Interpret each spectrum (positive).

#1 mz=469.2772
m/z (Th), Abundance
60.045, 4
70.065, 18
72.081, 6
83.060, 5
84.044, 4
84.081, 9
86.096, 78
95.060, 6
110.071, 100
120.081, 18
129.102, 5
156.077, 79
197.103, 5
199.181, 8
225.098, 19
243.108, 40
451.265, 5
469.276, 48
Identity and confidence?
Likely formula C21H36N6O6 ([M+H]+, ion C21H37N6O6+). Eluted at 180 s.
Assigned peaks: m/z 469.276 C21H37N6O6+ precursor; m/z 451.265 C21H35N6O5+ (H2O lost); m/z 243.108 C9H15N4O4+; m/z 225.098 C9H13N4O3+; m/z 199.181 C11H23N2O+; m/z 197.103 C8H13N4O2+; m/z 156.077 C6H10N3O2+; m/z 129.102 C6H13N2O+; m/z 120.081 C8H10N+; m/z 110.071 C5H8N3+; m/z 95.060 C5H7N2+; m/z 86.096 C5H12N+; m/z 84.081 C5H10N+; m/z 84.044 C4H6NO+; m/z 83.060 C4H7N2+; m/z 72.081 C4H10N+; m/z 70.065 C4H8N+; m/z 60.045 C2H6NO+

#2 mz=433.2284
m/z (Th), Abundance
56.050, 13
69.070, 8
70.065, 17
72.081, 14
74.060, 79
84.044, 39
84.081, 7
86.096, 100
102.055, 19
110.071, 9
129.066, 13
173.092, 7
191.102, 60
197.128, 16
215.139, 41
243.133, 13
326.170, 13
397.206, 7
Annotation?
Likely formula C18H32N4O8 ([M+H]+, ion C18H33N4O8+). Eluted at 190 s.
Assigned peaks: m/z 397.206 C18H29N4O6+ (2 H2O lost); m/z 326.170 C15H24N3O5+; m/z 243.133 C11H19N2O4+; m/z 215.139 C10H19N2O3+; m/z 197.128 C10H17N2O2+; m/z 191.102 C7H15N2O4+; m/z 173.092 C7H13N2O3+; m/z 129.066 C5H9N2O2+; m/z 110.071 C5H8N3+; m/z 102.055 C4H8NO2+; m/z 86.096 C5H12N+; m/z 84.081 C5H10N+; m/z 84.044 C4H6NO+; m/z 74.060 C3H8NO+; m/z 72.081 C4H10N+; m/z 70.065 C4H8N+; m/z 69.070 C5H9+; m/z 56.050 C3H6N+

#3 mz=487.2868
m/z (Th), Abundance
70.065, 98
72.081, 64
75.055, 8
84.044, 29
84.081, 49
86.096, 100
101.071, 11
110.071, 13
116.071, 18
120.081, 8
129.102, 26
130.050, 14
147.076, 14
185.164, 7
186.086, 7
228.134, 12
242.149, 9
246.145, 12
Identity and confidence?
Composition C21H39N6O7+; not identified further. Another ion of the same compound would help confirm this. Eluted at 199 s.
Assigned peaks: m/z 246.145 C10H20N3O4+; m/z 242.149 C11H20N3O3+; m/z 228.134 C10H18N3O3+; m/z 186.086 C7H12N3O3+; m/z 185.164 C10H21N2O+; m/z 147.076 C5H11N2O3+; m/z 130.050 C5H8NO3+; m/z 129.102 C6H13N2O+; m/z 120.081 C8H10N+; m/z 116.071 C5H10NO2+; m/z 110.071 C5H8N3+; m/z 101.071 C4H9N2O+; m/z 86.096 C5H12N+; m/z 84.081 C5H10N+; m/z 84.044 C4H6NO+; m/z 75.055 C2H7N2O+; m/z 72.081 C4H10N+; m/z 70.065 C4H8N+

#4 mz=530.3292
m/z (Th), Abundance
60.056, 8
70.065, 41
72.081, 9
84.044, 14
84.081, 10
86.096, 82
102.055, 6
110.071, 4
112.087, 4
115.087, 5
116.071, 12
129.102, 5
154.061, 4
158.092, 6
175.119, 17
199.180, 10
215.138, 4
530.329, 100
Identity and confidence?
Likely formula C23H43N7O7 ([M+H]+, ion C23H44N7O7+). Eluted at 187 s.
Assigned peaks: m/z 530.329 C23H44N7O7+ precursor; m/z 215.138 C10H19N2O3+; m/z 199.180 C11H23N2O+; m/z 175.119 C6H15N4O2+; m/z 158.092 C6H12N3O2+; m/z 154.061 C6H8N3O2+; m/z 129.102 C6H13N2O+; m/z 116.071 C5H10NO2+; m/z 115.087 C5H11N2O+; m/z 112.087 C5H10N3+; m/z 110.071 C5H8N3+; m/z 102.055 C4H8NO2+; m/z 86.096 C5H12N+; m/z 84.081 C5H10N+; m/z 84.044 C4H6NO+; m/z 72.081 C4H10N+; m/z 70.065 C4H8N+

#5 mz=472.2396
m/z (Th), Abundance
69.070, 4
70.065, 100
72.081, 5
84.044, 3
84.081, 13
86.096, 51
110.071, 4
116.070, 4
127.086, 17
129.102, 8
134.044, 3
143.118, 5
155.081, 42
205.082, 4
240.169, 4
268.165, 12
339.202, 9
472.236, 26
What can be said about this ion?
Likely formula C20H33N5O8 ([M+H]+, ion C20H34N5O8+). Eluted at 189 s.
Assigned peaks: m/z 472.236 C20H34N5O8+ precursor; m/z 268.165 C13H22N3O3+; m/z 155.081 C7H11N2O2+; m/z 143.118 C7H15N2O+; m/z 129.102 C6H13N2O+; m/z 127.086 C6H11N2O+; m/z 110.071 C5H8N3+; m/z 86.096 C5H12N+; m/z 84.081 C5H10N+; m/z 72.081 C4H10N+; m/z 70.065 C4H8N+

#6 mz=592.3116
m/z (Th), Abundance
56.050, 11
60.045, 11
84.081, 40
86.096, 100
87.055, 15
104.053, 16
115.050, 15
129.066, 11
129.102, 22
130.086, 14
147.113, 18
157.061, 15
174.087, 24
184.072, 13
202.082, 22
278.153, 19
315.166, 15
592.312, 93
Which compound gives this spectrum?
Likely formula C24H45N7O8S ([M+H]+, ion C24H46N7O8S+). Eluted at 176 s.
Assigned peaks: m/z 592.312 C24H46N7O8S+ precursor; m/z 315.166 C13H23N4O5+; m/z 202.082 C7H12N3O4+; m/z 184.072 C7H10N3O3+; m/z 174.087 C6H12N3O3+; m/z 157.061 C6H9N2O3+; m/z 147.113 C6H15N2O2+; m/z 130.086 C6H12NO2+; m/z 129.102 C6H13N2O+; m/z 129.066 C5H9N2O2+; m/z 115.050 C4H7N2O2+; m/z 104.053 C4H10NS+; m/z 87.055 C3H7N2O+; m/z 86.096 C5H12N+; m/z 84.081 C5H10N+; m/z 60.045 C2H6NO+; m/z 56.050 C3H6N+
Structure candidates for C24H45N7O8S [M+H]+, most likely first: CCC(C)C(NC(=O)C(CO)NC(=O)C(N)CC(N)=O)C(=O)NC(CCSC)C(=O)NC(CCCCN)C(=O)O, p=44%; none of these, p=56%

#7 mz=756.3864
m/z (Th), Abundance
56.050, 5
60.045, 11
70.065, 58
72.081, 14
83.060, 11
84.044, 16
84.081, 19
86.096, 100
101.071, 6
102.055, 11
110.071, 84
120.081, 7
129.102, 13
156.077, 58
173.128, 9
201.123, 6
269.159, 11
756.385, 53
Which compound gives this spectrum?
Likely formula C32H53N9O12 ([M+H]+, ion C32H54N9O12+). Eluted at 212 s.
Assigned peaks: m/z 756.385 C32H54N9O12+ precursor; m/z 269.159 C11H25O7+; m/z 201.123 C9H17N2O3+; m/z 173.128 C8H17N2O2+; m/z 156.077 C6H10N3O2+; m/z 129.102 C6H13N2O+; m/z 120.081 C8H10N+; m/z 110.071 C5H8N3+; m/z 102.055 C4H8NO2+; m/z 101.071 C4H9N2O+; m/z 86.096 C5H12N+; m/z 84.081 C5H10N+; m/z 84.044 C4H6NO+; m/z 83.060 C4H7N2+; m/z 72.081 C4H10N+; m/z 70.065 C4H8N+; m/z 60.045 C2H6NO+; m/z 56.050 C3H6N+

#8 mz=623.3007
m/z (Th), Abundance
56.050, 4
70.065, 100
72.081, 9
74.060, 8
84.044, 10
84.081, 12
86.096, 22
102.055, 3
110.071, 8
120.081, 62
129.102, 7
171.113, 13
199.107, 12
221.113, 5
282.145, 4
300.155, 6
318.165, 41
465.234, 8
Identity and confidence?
Likely formula C28H42N6O10 ([M+H]+, ion C28H43N6O10+). Eluted at 222 s.
Assigned peaks: m/z 465.234 C22H33N4O7+; m/z 318.165 C13H24N3O6+; m/z 300.155 C13H22N3O5+; m/z 282.145 C13H20N3O4+; m/z 221.113 C8H17N2O5+; m/z 199.107 C9H15N2O3+; m/z 171.113 C8H15N2O2+; m/z 129.102 C6H13N2O+; m/z 120.081 C8H10N+; m/z 110.071 C5H8N3+; m/z 86.096 C5H12N+; m/z 84.081 C5H10N+; m/z 84.044 C4H6NO+; m/z 74.060 C3H8NO+; m/z 72.081 C4H10N+; m/z 70.065 C4H8N+

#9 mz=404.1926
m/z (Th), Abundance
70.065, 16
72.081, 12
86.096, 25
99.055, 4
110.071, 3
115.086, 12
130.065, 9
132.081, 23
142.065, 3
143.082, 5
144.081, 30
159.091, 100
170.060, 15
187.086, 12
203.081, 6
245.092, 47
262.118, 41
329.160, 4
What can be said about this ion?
Likely formula C19H25N5O5 ([M+H]+, ion C19H26N5O5+). Eluted at 209 s.
Assigned peaks: m/z 329.160 C17H21N4O3+ (C2H5NO2 lost); m/z 262.118 C13H16N3O3+; m/z 245.092 C13H13N2O3+; m/z 203.081 C11H11N2O2+; m/z 187.086 C11H11N2O+; m/z 170.060 C11H8NO+; m/z 159.091 C10H11N2+; m/z 144.081 C10H10N+; m/z 143.082 C6H11N2O2+; m/z 132.081 C9H10N+; m/z 130.065 C9H8N+; m/z 115.086 C5H11N2O+; m/z 99.055 C4H7N2O+; m/z 86.096 C5H12N+; m/z 72.081 C4H10N+; m/z 70.065 C4H8N+
Structure candidates for C19H25N5O5 [M+H]+, most likely first: CC(N)C(=O)NC(C)C(=O)NC(Cc1c[nH]c2ccccc12)C(=O)NCC(=O)O (in silico), p=22%; none of these, p=78%

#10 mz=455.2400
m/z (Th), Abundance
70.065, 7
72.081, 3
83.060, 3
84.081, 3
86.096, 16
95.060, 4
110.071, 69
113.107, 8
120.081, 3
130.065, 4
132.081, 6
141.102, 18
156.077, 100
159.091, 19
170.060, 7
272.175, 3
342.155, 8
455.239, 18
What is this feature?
Likely formula C23H30N6O4 ([M+H]+, ion C23H31N6O4+). Eluted at 194 s.
Assigned peaks: m/z 455.239 C23H31N6O4+ precursor; m/z 342.155 C17H20N5O3+; m/z 170.060 C11H8NO+; m/z 159.091 C10H11N2+; m/z 156.077 C6H10N3O2+; m/z 141.102 C7H13N2O+; m/z 132.081 C9H10N+; m/z 113.107 C6H13N2+; m/z 110.071 C5H8N3+; m/z 95.060 C5H7N2+; m/z 86.096 C5H12N+; m/z 70.065 C4H8N+
Structure candidates for C23H30N6O4 [M+H]+, most likely first: CCC(C)C(N)C(=O)NC(Cc1c[nH]c2ccccc12)C(=O)NC(Cc1cnc[nH]1)C(=O)O, p=49%; CC(C)CC(N)C(=O)NC(Cc1c[nH]c2ccccc12)C(=O)NC(Cc1cnc[nH]1)C(=O)O, p=10%; none of these, p=41%

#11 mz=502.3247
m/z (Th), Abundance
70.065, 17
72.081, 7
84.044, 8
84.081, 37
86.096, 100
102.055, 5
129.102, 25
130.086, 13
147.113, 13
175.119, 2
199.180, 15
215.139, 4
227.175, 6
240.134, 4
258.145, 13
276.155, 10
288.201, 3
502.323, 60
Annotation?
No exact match. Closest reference: isoleucylisoleucyllysine, CCC(C)C(N)C(=O)NC(C(=O)NC(CCCCN)C(=O)O)C(C)CC ([M+H]+ 373.2809), shifted by +129.0426 (+C5H7NO3). Likely C23H43N5O7, observed as [M+H]+. Probably a glutamyl residue added; the site is not known. The scaffold is a hypothesis. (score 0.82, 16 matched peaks). Eluted at 179 s.
Assigned peaks: m/z 502.323 C23H44N5O7+ precursor; m/z 276.155 C11H22N3O5+; m/z 258.145 C11H20N3O4+; m/z 227.175 C12H23N2O2+; m/z 215.139 C10H19N2O3+; m/z 199.180 C11H23N2O+; m/z 147.113 C6H15N2O2+; m/z 130.086 C6H12NO2+; m/z 129.102 C6H13N2O+; m/z 102.055 C4H8NO2+; m/z 86.096 C5H12N+; m/z 84.081 C5H10N+; m/z 84.044 C4H6NO+; m/z 72.081 C4H10N+; m/z 70.065 C4H8N+

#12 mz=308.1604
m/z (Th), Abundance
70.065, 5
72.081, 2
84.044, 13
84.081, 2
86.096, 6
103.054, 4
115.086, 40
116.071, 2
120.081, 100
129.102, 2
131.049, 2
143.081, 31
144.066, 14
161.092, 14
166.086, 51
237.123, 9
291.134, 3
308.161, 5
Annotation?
Likely formula C15H21N3O4 ([M+H]+, ion C15H22N3O4+). Eluted at 207 s.
Assigned peaks: m/z 308.161 C15H22N3O4+ precursor; m/z 237.123 C12H17N2O3+ (C3H5NO lost); m/z 166.086 C9H12NO2+; m/z 161.092 C6H13N2O3+; m/z 144.066 C6H10NO3+; m/z 143.081 C6H11N2O2+; m/z 120.081 C8H10N+; m/z 115.086 C5H11N2O+; m/z 103.054 C8H7+; m/z 86.096 C5H12N+; m/z 84.044 C4H6NO+; m/z 70.065 C4H8N+

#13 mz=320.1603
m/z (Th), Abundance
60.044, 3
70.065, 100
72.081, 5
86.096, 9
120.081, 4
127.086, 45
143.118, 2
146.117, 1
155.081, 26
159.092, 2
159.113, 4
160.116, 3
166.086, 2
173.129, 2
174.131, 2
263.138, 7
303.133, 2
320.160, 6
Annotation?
Composition C16H22N3O4+; not identified further. Eluted at 221 s.
Assigned peaks: m/z 320.160 C16H22N3O4+ precursor; m/z 263.138 C14H19N2O3+ (C2H3NO lost); m/z 155.081 C7H11N2O2+; m/z 127.086 C6H11N2O+; m/z 120.081 C8H10N+; m/z 86.096 C5H12N+; m/z 72.081 C4H10N+; m/z 70.065 C4H8N+

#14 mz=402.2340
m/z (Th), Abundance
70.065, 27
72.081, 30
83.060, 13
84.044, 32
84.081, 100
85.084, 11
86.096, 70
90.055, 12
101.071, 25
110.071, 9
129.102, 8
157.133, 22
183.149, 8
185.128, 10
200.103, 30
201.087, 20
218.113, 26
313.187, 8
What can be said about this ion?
Likely formula C17H31N5O6 ([M+H]+, ion C17H32N5O6+). Eluted at 183 s.
Assigned peaks: m/z 313.187 C14H25N4O4+ (C3H7NO2 lost); m/z 218.113 C8H16N3O4+; m/z 201.087 C8H13N2O4+; m/z 200.103 C8H14N3O3+; m/z 185.128 C9H17N2O2+; m/z 183.149 C10H19N2O+; m/z 157.133 C8H17N2O+; m/z 129.102 C6H13N2O+; m/z 110.071 C5H8N3+; m/z 101.071 C4H9N2O+; m/z 90.055 C3H8NO2+; m/z 86.096 C5H12N+; m/z 84.081 C5H10N+; m/z 84.044 C4H6NO+; m/z 83.060 C4H7N2+; m/z 72.081 C4H10N+; m/z 70.065 C4H8N+

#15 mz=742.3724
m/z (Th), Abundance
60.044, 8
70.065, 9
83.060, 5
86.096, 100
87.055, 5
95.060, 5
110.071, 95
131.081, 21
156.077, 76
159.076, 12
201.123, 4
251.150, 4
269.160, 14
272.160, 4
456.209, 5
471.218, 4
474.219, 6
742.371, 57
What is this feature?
Likely formula C31H51N9O12 ([M+H]+, ion C31H52N9O12+). Eluted at 212 s.
Assigned peaks: m/z 742.371 C31H52N9O12+ precursor; m/z 456.209 C19H30N5O8+; m/z 251.150 C12H19N4O2+; m/z 159.076 C6H11N2O3+; m/z 156.077 C6H10N3O2+; m/z 131.081 C5H11N2O2+; m/z 110.071 C5H8N3+; m/z 95.060 C5H7N2+; m/z 87.055 C3H7N2O+; m/z 86.096 C5H12N+; m/z 83.060 C4H7N2+; m/z 70.065 C4H8N+; m/z 60.044 C2H6NO+

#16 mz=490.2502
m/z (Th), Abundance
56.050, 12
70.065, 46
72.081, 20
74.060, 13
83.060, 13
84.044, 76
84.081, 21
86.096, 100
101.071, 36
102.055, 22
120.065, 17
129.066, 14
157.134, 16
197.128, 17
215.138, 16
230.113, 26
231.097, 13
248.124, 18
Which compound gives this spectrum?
Likely formula C20H35N5O9 ([M+H]+, ion C20H36N5O9+). Eluted at 173 s.
Assigned peaks: m/z 248.124 C9H18N3O5+; m/z 231.097 C9H15N2O5+; m/z 230.113 C9H16N3O4+; m/z 215.138 C10H19N2O3+; m/z 197.128 C10H17N2O2+; m/z 157.134 C8H17N2O+; m/z 129.066 C5H9N2O2+; m/z 120.065 C4H10NO3+; m/z 102.055 C4H8NO2+; m/z 101.071 C4H9N2O+; m/z 86.096 C5H12N+; m/z 84.081 C5H10N+; m/z 84.044 C4H6NO+; m/z 83.060 C4H7N2+; m/z 74.060 C3H8NO+; m/z 72.081 C4H10N+; m/z 70.065 C4H8N+; m/z 56.050 C3H6N+

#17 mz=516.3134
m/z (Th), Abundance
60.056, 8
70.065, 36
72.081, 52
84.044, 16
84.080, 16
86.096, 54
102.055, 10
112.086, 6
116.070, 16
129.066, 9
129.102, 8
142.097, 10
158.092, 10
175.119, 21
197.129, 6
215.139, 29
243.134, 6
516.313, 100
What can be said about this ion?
Likely formula C22H41N7O7 ([M+H]+, ion C22H42N7O7+). Eluted at 139 s.
Assigned peaks: m/z 516.313 C22H42N7O7+ precursor; m/z 215.139 C10H19N2O3+; m/z 197.129 C10H17N2O2+; m/z 175.119 C6H15N4O2+; m/z 158.092 C6H12N3O2+; m/z 142.097 C6H12N3O+; m/z 129.102 C6H13N2O+; m/z 129.066 C5H9N2O2+; m/z 116.070 C5H10NO2+; m/z 112.086 C5H10N3+; m/z 102.055 C4H8NO2+; m/z 86.096 C5H12N+; m/z 84.080 C5H10N+; m/z 84.044 C4H6NO+; m/z 72.081 C4H10N+; m/z 70.065 C4H8N+
Structure candidates for C22H41N7O7 [M+H]+, most likely first: CCC(C)C(NC(=O)C(N)CCC(=O)O)C(=O)NC(C(=O)NC(CCCNC(=N)N)C(=O)O)C(C)C (in silico), p=9%; CC(C)CC(NC(=O)C(N)CCC(=O)O)C(=O)NC(C(=O)NC(CCCNC(=N)N)C(=O)O)C(C)C (in silico), p=3%; none of these, p=88%

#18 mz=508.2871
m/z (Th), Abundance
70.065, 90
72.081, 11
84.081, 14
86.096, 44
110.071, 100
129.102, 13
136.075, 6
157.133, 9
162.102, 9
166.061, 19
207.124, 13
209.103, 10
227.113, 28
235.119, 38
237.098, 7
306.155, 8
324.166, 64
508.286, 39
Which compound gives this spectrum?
Likely formula C23H37N7O6 ([M+H]+, ion C23H38N7O6+). Eluted at 195 s.
Assigned peaks: m/z 508.286 C23H38N7O6+ precursor; m/z 324.166 C14H22N5O4+; m/z 306.155 C14H20N5O3+; m/z 237.098 C10H13N4O3+; m/z 235.119 C11H15N4O2+; m/z 227.113 C9H15N4O3+; m/z 209.103 C9H13N4O2+; m/z 207.124 C10H15N4O+; m/z 166.061 C7H8N3O2+; m/z 162.102 C9H12N3+; m/z 157.133 C8H17N2O+; m/z 136.075 C8H10NO+; m/z 129.102 C6H13N2O+; m/z 110.071 C5H8N3+; m/z 86.096 C5H12N+; m/z 84.081 C5H10N+; m/z 72.081 C4H10N+; m/z 70.065 C4H8N+
Structure candidates for C23H37N7O6 [M+H]+, most likely first: CC(C)CC(NC(=O)C(C)N)C(=O)N1CCCC1C(=O)NC(Cc1c[nH]cn1)C(=O)NC(C)C(=O)O, p=28%; CCC(C)C(NC(=O)C(C)N)C(=O)N1CCCC1C(=O)NC(Cc1cnc[nH]1)C(=O)NC(C)C(=O)O (in silico), p=8%; none of these, p=64%

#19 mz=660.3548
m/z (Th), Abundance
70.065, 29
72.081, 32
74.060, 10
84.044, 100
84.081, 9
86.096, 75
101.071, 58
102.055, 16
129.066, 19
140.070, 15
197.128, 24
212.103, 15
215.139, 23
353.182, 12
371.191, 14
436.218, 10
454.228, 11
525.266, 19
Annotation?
Likely formula C28H49N7O11 ([M+H]+, ion C28H50N7O11+). Eluted at 219 s.
Assigned peaks: m/z 525.266 C23H37N6O8+; m/z 353.182 C16H25N4O5+; m/z 215.139 C10H19N2O3+; m/z 212.103 C9H14N3O3+; m/z 197.128 C10H17N2O2+; m/z 140.070 C7H10NO2+; m/z 129.066 C5H9N2O2+; m/z 102.055 C4H8NO2+; m/z 101.071 C4H9N2O+; m/z 86.096 C5H12N+; m/z 84.081 C5H10N+; m/z 84.044 C4H6NO+; m/z 74.060 C3H8NO+; m/z 72.081 C4H10N+; m/z 70.065 C4H8N+

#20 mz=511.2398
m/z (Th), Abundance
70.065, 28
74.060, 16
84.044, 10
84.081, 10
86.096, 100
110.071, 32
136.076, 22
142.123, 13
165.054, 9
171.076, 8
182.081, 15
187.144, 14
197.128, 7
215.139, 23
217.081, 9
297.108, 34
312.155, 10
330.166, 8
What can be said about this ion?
Likely formula C23H34N4O9 ([M+H]+, ion C23H35N4O9+). Likely class: Polypeptides. Eluted at 201 s.
Assigned peaks: m/z 330.166 C14H24N3O6+; m/z 312.155 C14H22N3O5+; m/z 297.108 C13H17N2O6+; m/z 217.081 C8H13N2O5+; m/z 215.139 C10H19N2O3+; m/z 197.128 C10H17N2O2+; m/z 187.144 C9H19N2O2+; m/z 182.081 C9H12NO3+; m/z 171.076 C7H11N2O3+; m/z 165.054 C9H9O3+; m/z 142.123 C8H16NO+; m/z 136.076 C8H10NO+; m/z 110.071 C5H8N3+; m/z 86.096 C5H12N+; m/z 84.081 C5H10N+; m/z 84.044 C4H6NO+; m/z 74.060 C3H8NO+; m/z 70.065 C4H8N+
Structure candidates for C23H34N4O9 [M+H]+, most likely first: CC(C)CC(N)C(=O)NC(C(=O)NC(CC(=O)O)C(=O)NC(Cc1ccc(O)cc1)C(=O)O)C(C)O (in silico), p=14%; CCC(C)C(N)C(=O)NC(C(=O)NC(CC(=O)O)C(=O)NC(Cc1ccc(O)cc1)C(=O)O)C(C)O (in silico), p=5%; none of these, p=81%

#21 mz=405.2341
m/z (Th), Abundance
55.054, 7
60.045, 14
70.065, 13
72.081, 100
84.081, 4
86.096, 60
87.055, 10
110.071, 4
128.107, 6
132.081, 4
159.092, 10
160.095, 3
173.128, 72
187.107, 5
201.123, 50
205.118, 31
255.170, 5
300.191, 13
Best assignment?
Likely formula C17H32N4O7 ([M+H]+, ion C17H33N4O7+). Eluted at 205 s.
Assigned peaks: m/z 300.191 C14H26N3O4+; m/z 255.170 C13H23N2O3+; m/z 205.118 C8H17N2O4+; m/z 201.123 C9H17N2O3+; m/z 187.107 C8H15N2O3+; m/z 173.128 C8H17N2O2+; m/z 159.092 C10H11N2+; m/z 128.107 C7H14NO+; m/z 110.071 C5H8N3+; m/z 87.055 C3H7N2O+; m/z 86.096 C5H12N+; m/z 72.081 C4H10N+; m/z 70.065 C4H8N+; m/z 60.045 C2H6NO+; m/z 55.054 C4H7+
Structure candidates for C17H32N4O7 [M+H]+, most likely first: CC(C)CC(NC(=O)C(N)CO)C(=O)NC(C(=O)NC(CO)C(=O)O)C(C)C (in silico), p=11%; none of these, p=89%

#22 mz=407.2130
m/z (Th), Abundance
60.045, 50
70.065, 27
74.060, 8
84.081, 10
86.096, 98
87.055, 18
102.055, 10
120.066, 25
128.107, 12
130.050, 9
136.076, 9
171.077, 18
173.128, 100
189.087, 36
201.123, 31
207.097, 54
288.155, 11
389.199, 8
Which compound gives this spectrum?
Likely formula C16H30N4O8 ([M+H]+, ion C16H31N4O8+). Eluted at 150 s.
Assigned peaks: m/z 288.155 C12H22N3O5+; m/z 207.097 C7H15N2O5+; m/z 201.123 C9H17N2O3+; m/z 189.087 C7H13N2O4+; m/z 173.128 C8H17N2O2+; m/z 171.077 C7H11N2O3+; m/z 136.076 C8H10NO+; m/z 130.050 C5H8NO3+; m/z 128.107 C7H14NO+; m/z 120.066 C4H10NO3+; m/z 102.055 C4H8NO2+; m/z 87.055 C3H7N2O+; m/z 86.096 C5H12N+; m/z 84.081 C5H10N+; m/z 74.060 C3H8NO+; m/z 70.065 C4H8N+; m/z 60.045 C2H6NO+
Structure candidates for C16H30N4O8 [M+H]+, most likely first: CC(C)CC(NC(=O)C(N)CO)C(=O)NC(CO)C(=O)NC(C(=O)O)C(C)O (in silico), p=12%; none of these, p=88%

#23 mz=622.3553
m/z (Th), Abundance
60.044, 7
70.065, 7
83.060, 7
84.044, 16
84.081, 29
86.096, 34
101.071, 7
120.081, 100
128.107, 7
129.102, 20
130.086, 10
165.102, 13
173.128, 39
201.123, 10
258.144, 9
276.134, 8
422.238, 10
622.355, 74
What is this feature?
Likely formula C29H47N7O8 ([M+H]+, ion C29H48N7O8+). Likely class: Polypeptides. Eluted at 211 s.
Assigned peaks: m/z 622.355 C29H48N7O8+ precursor; m/z 422.238 C20H32N5O5+; m/z 276.134 C14H18N3O3+; m/z 258.144 C11H20N3O4+; m/z 201.123 C9H17N2O3+; m/z 173.128 C8H17N2O2+; m/z 165.102 C9H13N2O+; m/z 130.086 C6H12NO2+; m/z 129.102 C6H13N2O+; m/z 128.107 C7H14NO+; m/z 120.081 C8H10N+; m/z 101.071 C4H9N2O+; m/z 86.096 C5H12N+; m/z 84.081 C5H10N+; m/z 84.044 C4H6NO+; m/z 83.060 C4H7N2+; m/z 70.065 C4H8N+; m/z 60.044 C2H6NO+
Structure candidates for C29H47N7O8 [M+H]+, most likely first: CCC(C)C(NC(=O)C(N)CO)C(=O)NC(Cc1ccccc1)C(=O)NC(CCC(N)=O)C(=O)NC(CCCCN)C(=O)O (in silico), p=19%; none of these, p=81%

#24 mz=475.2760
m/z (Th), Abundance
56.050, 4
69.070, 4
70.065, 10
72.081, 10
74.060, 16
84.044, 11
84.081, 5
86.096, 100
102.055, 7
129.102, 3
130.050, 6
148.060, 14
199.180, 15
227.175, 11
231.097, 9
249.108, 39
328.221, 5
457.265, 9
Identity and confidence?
Likely formula C21H38N4O8 ([M+H]+, ion C21H39N4O8+). Eluted at 211 s.
Assigned peaks: m/z 457.265 C21H37N4O7+ (H2O lost); m/z 249.108 C9H17N2O6+; m/z 231.097 C9H15N2O5+; m/z 227.175 C12H23N2O2+; m/z 199.180 C11H23N2O+; m/z 148.060 C5H10NO4+; m/z 130.050 C5H8NO3+; m/z 102.055 C4H8NO2+; m/z 86.096 C5H12N+; m/z 84.081 C5H10N+; m/z 84.044 C4H6NO+; m/z 74.060 C3H8NO+; m/z 72.081 C4H10N+; m/z 70.065 C4H8N+; m/z 56.050 C3H6N+
Structure candidates for C21H38N4O8 [M+H]+, most likely first: CCC(C)C(N)C(=O)NC(CC(C)C)C(=O)NC(C(=O)NC(CCC(=O)O)C(=O)O)C(C)O, p=14%; CCC(C)C(N)C(=O)NC(C(=O)NC(C(=O)NC(CCC(=O)O)C(=O)O)C(C)O)C(C)CC (in silico), p=8%; CCC(C)C(NC(=O)C(N)CC(C)C)C(=O)NC(C(=O)NC(CCC(=O)O)C(=O)O)C(C)O (in silico), p=3%; none of these, p=75%

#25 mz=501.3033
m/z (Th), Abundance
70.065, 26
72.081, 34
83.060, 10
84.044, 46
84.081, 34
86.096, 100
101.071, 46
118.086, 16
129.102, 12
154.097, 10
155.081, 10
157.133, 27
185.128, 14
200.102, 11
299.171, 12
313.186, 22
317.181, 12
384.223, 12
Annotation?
Likely formula C22H40N6O7 ([M+H]+, ion C22H41N6O7+). Eluted at 215 s.
Assigned peaks: m/z 384.223 C17H30N5O5+; m/z 317.181 C13H25N4O5+; m/z 313.186 C14H25N4O4+; m/z 299.171 C13H23N4O4+; m/z 200.102 C8H14N3O3+; m/z 185.128 C9H17N2O2+; m/z 157.133 C8H17N2O+; m/z 155.081 C7H11N2O2+; m/z 154.097 C7H12N3O+; m/z 129.102 C6H13N2O+; m/z 118.086 C5H12NO2+; m/z 101.071 C4H9N2O+; m/z 86.096 C5H12N+; m/z 84.081 C5H10N+; m/z 84.044 C4H6NO+; m/z 83.060 C4H7N2+; m/z 72.081 C4H10N+; m/z 70.065 C4H8N+
Structure candidates for C22H40N6O7 [M+H]+, most likely first: CCC(C)C(NC(=O)C(C)N)C(=O)NC(CCC(N)=O)C(=O)NC(C)C(=O)NC(C(=O)O)C(C)C, p=16%; CC(C)CC(NC(=O)C(C)N)C(=O)NC(CCC(N)=O)C(=O)NC(C)C(=O)NC(C(=O)O)C(C)C (in silico), p=6%; none of these, p=78%

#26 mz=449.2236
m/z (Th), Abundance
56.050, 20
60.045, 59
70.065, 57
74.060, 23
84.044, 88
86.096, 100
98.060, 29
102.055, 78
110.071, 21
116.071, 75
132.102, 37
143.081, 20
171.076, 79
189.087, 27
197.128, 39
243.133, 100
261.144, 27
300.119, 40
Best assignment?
Likely formula C18H32N4O9 ([M+H]+, ion C18H33N4O9+). Eluted at 201 s.
Assigned peaks: m/z 300.119 C12H18N3O6+; m/z 261.144 C11H21N2O5+; m/z 243.133 C11H19N2O4+; m/z 197.128 C10H17N2O2+; m/z 189.087 C7H13N2O4+; m/z 171.076 C7H11N2O3+; m/z 143.081 C6H11N2O2+; m/z 132.102 C6H14NO2+; m/z 116.071 C5H10NO2+; m/z 110.071 C5H8N3+; m/z 102.055 C4H8NO2+; m/z 98.060 C5H8NO+; m/z 86.096 C5H12N+; m/z 84.044 C4H6NO+; m/z 74.060 C3H8NO+; m/z 70.065 C4H8N+; m/z 60.045 C2H6NO+; m/z 56.050 C3H6N+
Structure candidates for C18H32N4O9 [M+H]+, most likely first: CC(C)CC(NC(=O)C(CCC(=O)O)NC(=O)C(NC(=O)C(N)CO)C(C)O)C(=O)O (in silico), p=12%; CCC(C)C(NC(=O)C(CCC(=O)O)NC(=O)C(NC(=O)C(N)CO)C(C)O)C(=O)O (in silico), p=3%; none of these, p=85%

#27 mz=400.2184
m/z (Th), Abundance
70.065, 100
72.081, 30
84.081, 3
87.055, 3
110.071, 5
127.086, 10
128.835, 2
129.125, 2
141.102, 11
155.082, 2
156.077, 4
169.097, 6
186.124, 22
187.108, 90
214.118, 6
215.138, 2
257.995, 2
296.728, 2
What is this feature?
Likely formula C17H29N5O6 ([M+H]+, ion C17H30N5O6+). Eluted at 149 s.
Assigned peaks: m/z 214.118 C9H16N3O3+; m/z 187.108 C8H15N2O3+; m/z 186.124 C8H16N3O2+; m/z 169.097 C8H13N2O2+; m/z 156.077 C6H10N3O2+; m/z 141.102 C7H13N2O+; m/z 127.086 C6H11N2O+; m/z 110.071 C5H8N3+; m/z 72.081 C4H10N+; m/z 70.065 C4H8N+
Structure candidates for C17H29N5O6 [M+H]+, most likely first: CC(NC(=O)C1CCCN1C(=O)C(NC(=O)C(N)CC(N)=O)C(C)C)C(=O)O (in silico), p=18%; none of these, p=82%

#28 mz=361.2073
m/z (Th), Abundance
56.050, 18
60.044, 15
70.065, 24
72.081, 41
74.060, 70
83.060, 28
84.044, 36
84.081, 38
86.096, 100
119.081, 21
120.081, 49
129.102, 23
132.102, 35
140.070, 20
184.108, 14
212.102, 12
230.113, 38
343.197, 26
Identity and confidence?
Likely formula C15H28N4O6 ([M+H]+, ion C15H29N4O6+). Eluted at 186 s.
Assigned peaks: m/z 343.197 C15H27N4O5+ (H2O lost); m/z 230.113 C9H16N3O4+; m/z 212.102 C9H14N3O3+; m/z 184.108 C8H14N3O2+; m/z 140.070 C7H10NO2+; m/z 132.102 C6H14NO2+; m/z 129.102 C6H13N2O+; m/z 120.081 C8H10N+; m/z 119.081 C4H11N2O2+; m/z 86.096 C5H12N+; m/z 84.081 C5H10N+; m/z 84.044 C4H6NO+; m/z 83.060 C4H7N2+; m/z 74.060 C3H8NO+; m/z 72.081 C4H10N+; m/z 70.065 C4H8N+; m/z 60.044 C2H6NO+; m/z 56.050 C3H6N+

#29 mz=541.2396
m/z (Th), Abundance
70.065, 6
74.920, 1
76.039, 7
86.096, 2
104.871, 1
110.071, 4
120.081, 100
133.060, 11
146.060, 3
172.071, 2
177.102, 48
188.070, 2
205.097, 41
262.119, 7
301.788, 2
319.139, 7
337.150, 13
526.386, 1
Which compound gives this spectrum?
Likely formula C26H32N6O7 ([M+H]+, ion C26H33N6O7+). Eluted at 167 s.
Assigned peaks: m/z 337.150 C15H21N4O5+; m/z 319.139 C15H19N4O4+; m/z 262.119 C13H16N3O3+; m/z 205.097 C11H13N2O2+; m/z 177.102 C10H13N2O+; m/z 133.060 C4H9N2O3+; m/z 120.081 C8H10N+; m/z 76.039 C2H6NO2+; m/z 70.065 C4H8N+
Structure candidates for C26H32N6O7 [M+H]+, most likely first: NCC(=O)NC(Cc1ccccc1)C(=O)NCC(=O)NC(Cc1ccccc1)C(=O)NCC(=O)NCC(=O)O (in silico), p=16%; NC(Cc1ccccc1)C(=O)NCC(=O)NCC(=O)NC(Cc1ccccc1)C(=O)NCC(=O)NCC(=O)O (in silico), p=3%; NCC(=O)NC(Cc1ccccc1)C(=O)NCC(=O)NCC(=O)NC(Cc1ccccc1)C(=O)NCC(=O)O (in silico), p=3%; none of these, p=78%

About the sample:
Source: Mus musculus
MS platform: Q Exactive
Preparation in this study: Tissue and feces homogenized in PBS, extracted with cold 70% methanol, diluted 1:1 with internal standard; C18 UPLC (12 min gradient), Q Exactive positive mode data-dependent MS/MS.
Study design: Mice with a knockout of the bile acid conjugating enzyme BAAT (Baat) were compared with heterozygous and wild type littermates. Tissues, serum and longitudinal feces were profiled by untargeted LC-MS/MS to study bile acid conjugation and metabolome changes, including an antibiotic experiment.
Extract: 70% methanol
Genotype: wild type
Material: duodenum
Title: BAAT knockout mouse metabolome
MassIVE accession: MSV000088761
